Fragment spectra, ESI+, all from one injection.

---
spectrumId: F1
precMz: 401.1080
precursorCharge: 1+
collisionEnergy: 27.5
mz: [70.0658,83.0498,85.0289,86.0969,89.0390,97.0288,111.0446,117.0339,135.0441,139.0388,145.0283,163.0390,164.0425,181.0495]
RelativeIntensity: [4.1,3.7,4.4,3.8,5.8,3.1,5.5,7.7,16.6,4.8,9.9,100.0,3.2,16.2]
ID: C17H21O11+; most likely C17H20O11 as [M+H]+. No structure assigned. Estimated probability 0.98.
Peak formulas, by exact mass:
  181.0495 = C9H9O4+
  163.0390 = C9H7O3+
  145.0283 = C9H5O2+
  139.0388 = C7H7O3+
  135.0441 = C8H7O2+
  117.0339 = C8H5O+
  111.0446 = C6H7O2+
  89.0390 = C7H5+
  85.0289 = C4H5O2+

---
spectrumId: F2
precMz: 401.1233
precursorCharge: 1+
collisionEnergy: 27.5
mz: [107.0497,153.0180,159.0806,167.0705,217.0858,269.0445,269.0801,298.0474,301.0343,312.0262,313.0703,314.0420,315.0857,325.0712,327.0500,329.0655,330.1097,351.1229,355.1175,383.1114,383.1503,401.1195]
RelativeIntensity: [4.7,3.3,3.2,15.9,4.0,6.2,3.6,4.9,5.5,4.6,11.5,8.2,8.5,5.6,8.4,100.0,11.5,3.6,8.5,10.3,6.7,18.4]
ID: C21H21O8+; most likely C21H20O8 as [M+H]+. No structure assigned. Estimated probability 0.85.
Peak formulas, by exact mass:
  401.1195 = C21H21O8+ precursor
  355.1175 = C20H19O6+ loss of CH2O2
  330.1097 = C18H18O6+•
  329.0655 = C17H13O7+ loss of C4H8O
  327.0500 = C17H11O7+ loss of C4H10O
  325.0712 = C18H13O6+ loss of C3H8O2
  315.0857 = C17H15O6+ loss of C4H6O2
  313.0703 = C17H13O6+ loss of C4H8O2
  301.0343 = C15H9O7+
  269.0445 = C15H9O5+
  217.0858 = C13H13O3+
  167.0705 = C9H11O3+
  107.0497 = C7H7O+

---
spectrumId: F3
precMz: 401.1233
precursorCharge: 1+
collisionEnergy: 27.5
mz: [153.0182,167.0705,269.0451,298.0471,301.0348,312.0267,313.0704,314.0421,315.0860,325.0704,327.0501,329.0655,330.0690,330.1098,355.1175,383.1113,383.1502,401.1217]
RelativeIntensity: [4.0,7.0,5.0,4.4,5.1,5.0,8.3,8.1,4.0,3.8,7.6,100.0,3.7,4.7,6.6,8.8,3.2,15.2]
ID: C21H21O8+; most likely C21H20O8 as [M+H]+. No structure assigned. Estimated probability 0.85.
Peak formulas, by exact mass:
  401.1217 = C21H21O8+ precursor
  355.1175 = C20H19O6+ loss of CH2O2
  329.0655 = C17H13O7+ loss of C4H8O
  327.0501 = C17H11O7+ loss of C4H10O
  315.0860 = C17H15O6+ loss of C4H6O2
  313.0704 = C17H13O6+ loss of C4H8O2
  301.0348 = C15H9O7+
  269.0451 = C15H9O5+
  167.0705 = C9H11O3+
  153.0182 = C7H5O4+

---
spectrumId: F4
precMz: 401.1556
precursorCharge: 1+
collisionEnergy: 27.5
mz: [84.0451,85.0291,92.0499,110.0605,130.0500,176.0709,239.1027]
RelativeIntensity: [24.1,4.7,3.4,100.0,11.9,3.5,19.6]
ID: C17H25N2O9+; most likely C17H24N2O9 as [M+H]+. No structure assigned. Estimated probability 0.98.
Possible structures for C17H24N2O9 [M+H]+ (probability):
  NC(CCC(=O)Nc1ccccc1OC1OC(CO)C(O)C(O)C1O)C(=O)O (in silico) 0.12
  NC(CCC(=O)Nc1ccc(OC2OC(CO)C(O)C(O)C2O)cc1)C(=O)O (in silico) 0.03
  other 0.85
Peak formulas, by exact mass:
  239.1027 = C11H15N2O4+
  130.0500 = C5H8NO3+
  110.0605 = C6H8NO+
  85.0291 = C4H5O2+
  84.0451 = C4H6NO+

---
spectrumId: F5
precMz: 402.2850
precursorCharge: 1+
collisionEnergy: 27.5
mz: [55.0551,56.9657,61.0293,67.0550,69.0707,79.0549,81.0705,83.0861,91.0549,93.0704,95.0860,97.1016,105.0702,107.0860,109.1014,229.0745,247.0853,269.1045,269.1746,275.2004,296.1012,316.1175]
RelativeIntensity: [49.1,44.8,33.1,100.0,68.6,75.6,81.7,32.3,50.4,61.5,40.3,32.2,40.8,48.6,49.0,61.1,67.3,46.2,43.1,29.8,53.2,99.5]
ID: Ion formula C21H40NO6+; adduct and structure open. Estimated probability 1.00.
Peak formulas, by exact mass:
  275.2004 = C18H27O2+
  269.1746 = C15H25O4+
  109.1014 = C8H13+
  107.0860 = C8H11+
  105.0702 = C8H9+
  97.1016 = C7H13+
  95.0860 = C7H11+
  93.0704 = C7H9+
  91.0549 = C7H7+
  83.0861 = C6H11+
  81.0705 = C6H9+
  79.0549 = C6H7+
  69.0707 = C5H9+
  67.0550 = C5H7+
  61.0293 = C2H5O2+
  55.0551 = C4H7+

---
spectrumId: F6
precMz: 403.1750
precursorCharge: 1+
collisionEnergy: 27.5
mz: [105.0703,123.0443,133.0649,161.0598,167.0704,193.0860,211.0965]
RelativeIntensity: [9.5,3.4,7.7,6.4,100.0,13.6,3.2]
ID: Ion formula C22H27O7+; adduct and structure open. Estimated probability 1.00.
Possible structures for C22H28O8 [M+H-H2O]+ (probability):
  COc1cc(CC(CO)Oc2c(OC)cc(C=CCO)cc2OC)cc(OC)c1O 0.19
  other 0.81
Peak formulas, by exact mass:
  193.0860 = C11H13O3+
  167.0704 = C9H11O3+
  161.0598 = C10H9O2+
  133.0649 = C9H9O+
  105.0703 = C8H9+

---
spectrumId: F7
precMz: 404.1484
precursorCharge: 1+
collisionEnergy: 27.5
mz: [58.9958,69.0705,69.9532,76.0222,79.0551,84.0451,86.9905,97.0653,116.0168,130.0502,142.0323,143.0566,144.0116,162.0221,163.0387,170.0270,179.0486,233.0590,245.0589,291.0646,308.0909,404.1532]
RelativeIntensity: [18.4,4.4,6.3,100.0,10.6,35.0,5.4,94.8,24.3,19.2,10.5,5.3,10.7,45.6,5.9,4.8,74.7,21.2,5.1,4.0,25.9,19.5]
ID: C16H26N3O7S+; most likely C16H25N3O7S as [M+H]+. No structure assigned. Estimated probability 0.93.
Peak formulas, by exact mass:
  404.1532 = C16H26N3O7S+ precursor
  308.0909 = C10H18N3O6S+ loss of C6H8O
  291.0646 = C10H15N2O6S+
  245.0589 = C9H13N2O4S+
  233.0590 = C8H13N2O4S+
  170.0270 = C7H8NO2S+
  163.0387 = C9H7O3+
  162.0221 = C5H8NO3S+
  144.0116 = C5H6NO2S+
  142.0323 = C6H8NOS+
  130.0502 = C5H8NO3+
  116.0168 = C4H6NOS+
  97.0653 = C6H9O+
  86.9905 = C3H3OS+
  84.0451 = C4H6NO+
  79.0551 = C6H7+
  76.0222 = C2H6NS+
  69.0705 = C5H9+
  58.9958 = C2H3S+

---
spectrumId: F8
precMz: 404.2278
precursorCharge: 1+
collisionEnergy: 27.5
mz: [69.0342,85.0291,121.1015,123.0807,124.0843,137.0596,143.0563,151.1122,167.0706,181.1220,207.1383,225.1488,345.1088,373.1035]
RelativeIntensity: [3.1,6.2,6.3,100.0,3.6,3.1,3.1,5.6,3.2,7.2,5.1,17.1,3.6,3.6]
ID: C19H34NO8+; most likely C19H30O8 as [M+NH4]+. No structure assigned. Estimated probability 0.94.
Possible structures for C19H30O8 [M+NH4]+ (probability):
  CC1=CC(=O)CC(C)(C)C1C1OC1C(C)OC1OC(CO)C(O)C(O)C1O (in silico) 0.07
  CC(=O)CCC1=C(C)C(=O)C(OC2OC(CO)C(O)C(O)C2O)CC1(C)C 0.06
  other 0.87
Peak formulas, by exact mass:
  225.1488 = C13H21O3+
  207.1383 = C13H19O2+
  181.1220 = C11H17O2+
  151.1122 = C10H15O+
  123.0807 = C8H11O+
  121.1015 = C9H13+
  85.0291 = C4H5O2+

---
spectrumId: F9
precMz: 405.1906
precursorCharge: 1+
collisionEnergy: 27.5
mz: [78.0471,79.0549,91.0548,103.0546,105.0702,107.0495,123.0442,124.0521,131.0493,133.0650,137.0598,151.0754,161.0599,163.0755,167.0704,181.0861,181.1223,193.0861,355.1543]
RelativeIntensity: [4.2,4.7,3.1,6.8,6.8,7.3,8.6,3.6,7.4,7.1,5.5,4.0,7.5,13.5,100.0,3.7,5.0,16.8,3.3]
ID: Ion formula C22H29O7+; adduct and structure open. Estimated probability 1.00.
Peak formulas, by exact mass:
  193.0861 = C11H13O3+
  181.1223 = C11H17O2+
  167.0704 = C9H11O3+
  163.0755 = C10H11O2+
  161.0599 = C10H9O2+
  151.0754 = C9H11O2+
  137.0598 = C8H9O2+
  133.0650 = C9H9O+
  131.0493 = C9H7O+
  123.0442 = C7H7O2+
  107.0495 = C7H7O+
  105.0702 = C8H9+
  103.0546 = C8H7+
  79.0549 = C6H7+

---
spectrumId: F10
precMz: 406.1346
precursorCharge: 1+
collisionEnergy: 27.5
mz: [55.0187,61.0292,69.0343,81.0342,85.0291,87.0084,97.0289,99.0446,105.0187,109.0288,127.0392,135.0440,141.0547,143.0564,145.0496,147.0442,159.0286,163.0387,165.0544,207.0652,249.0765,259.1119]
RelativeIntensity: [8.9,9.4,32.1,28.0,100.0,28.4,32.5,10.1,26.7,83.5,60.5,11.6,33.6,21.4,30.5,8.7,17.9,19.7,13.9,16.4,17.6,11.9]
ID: C16H24NO11+; most likely C16H20O11 as [M+NH4]+. No structure assigned. Estimated probability 0.95.
Possible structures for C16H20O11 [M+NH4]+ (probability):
  COc1cc(OC2OC(COC(=O)CC(=O)O)C(O)C(O)C2O)ccc1O (in silico) 0.13
  other 0.87
Peak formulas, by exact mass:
  249.0765 = C13H13O5+
  207.0652 = C11H11O4+
  165.0544 = C9H9O3+
  163.0387 = C9H7O3+
  159.0286 = C6H7O5+
  147.0442 = C9H7O2+
  145.0496 = C6H9O4+
  141.0547 = C7H9O3+
  135.0440 = C8H7O2+
  127.0392 = C6H7O3+
  109.0288 = C6H5O2+
  105.0187 = C3H5O4+
  99.0446 = C5H7O2+
  97.0289 = C5H5O2+
  87.0084 = C3H3O3+
  85.0291 = C4H5O2+
  81.0342 = C5H5O+
  69.0343 = C4H5O+
  61.0292 = C2H5O2+
  55.0187 = C3H3O+

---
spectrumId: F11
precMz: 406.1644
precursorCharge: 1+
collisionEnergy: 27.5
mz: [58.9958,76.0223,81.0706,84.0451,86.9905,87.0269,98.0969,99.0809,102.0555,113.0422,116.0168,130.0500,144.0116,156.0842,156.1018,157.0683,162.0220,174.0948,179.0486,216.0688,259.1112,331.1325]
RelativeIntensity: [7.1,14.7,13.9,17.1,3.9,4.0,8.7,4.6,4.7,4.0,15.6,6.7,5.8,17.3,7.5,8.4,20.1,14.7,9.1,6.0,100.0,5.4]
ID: C16H28N3O7S+; most likely C16H27N3O7S as [M+H]+. No structure assigned. Estimated probability 0.93.
Possible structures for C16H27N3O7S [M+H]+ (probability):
  CCCC(CC=O)SCC(NC(=O)CCC(N)C(=O)O)C(=O)NCC(=O)O 0.30
  other 0.70
Peak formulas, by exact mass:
  331.1325 = C14H23N2O5S+ loss of C2H5NO2
  259.1112 = C11H19N2O3S+
  216.0688 = C9H14NO3S+
  174.0948 = C8H16NOS+
  162.0220 = C5H8NO3S+
  157.0683 = C8H13OS+
  156.1018 = C8H14NO2+
  156.0842 = C8H14NS+
  144.0116 = C5H6NO2S+
  130.0500 = C5H8NO3+
  116.0168 = C4H6NOS+
  113.0422 = C6H9S+
  102.0555 = C4H8NO2+
  99.0809 = C6H11O+
  98.0969 = C6H12N+
  87.0269 = C4H7S+
  84.0451 = C4H6NO+
  81.0706 = C6H9+
  76.0223 = C2H6NS+
  58.9958 = C2H3S+

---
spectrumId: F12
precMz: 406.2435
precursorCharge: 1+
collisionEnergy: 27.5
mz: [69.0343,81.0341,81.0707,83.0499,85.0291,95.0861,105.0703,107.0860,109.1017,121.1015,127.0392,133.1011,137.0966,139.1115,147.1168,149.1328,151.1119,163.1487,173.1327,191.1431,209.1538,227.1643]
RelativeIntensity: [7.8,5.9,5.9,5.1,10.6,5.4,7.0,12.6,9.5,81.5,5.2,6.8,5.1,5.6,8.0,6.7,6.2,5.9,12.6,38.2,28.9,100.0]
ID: C19H36NO8+; most likely C19H32O8 as [M+NH4]+. No structure assigned. Estimated probability 0.97.
Peak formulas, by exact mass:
  227.1643 = C13H23O3+
  209.1538 = C13H21O2+
  191.1431 = C13H19O+
  173.1327 = C13H17+
  163.1487 = C12H19+
  151.1119 = C10H15O+
  149.1328 = C11H17+
  147.1168 = C11H15+
  139.1115 = C9H15O+
  137.0966 = C9H13O+
  133.1011 = C10H13+
  127.0392 = C6H7O3+
  121.1015 = C9H13+
  109.1017 = C8H13+
  107.0860 = C8H11+
  105.0703 = C8H9+
  95.0861 = C7H11+
  85.0291 = C4H5O2+
  83.0499 = C5H7O+
  81.0707 = C6H9+
  81.0341 = C5H5O+
  69.0343 = C4H5O+

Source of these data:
Source given for the study: Wisteria sinensis
Acquired on: Q Exactive
Data set: Reference metabolome of Wisteria sinensis, several tissues, redundant spectra removed
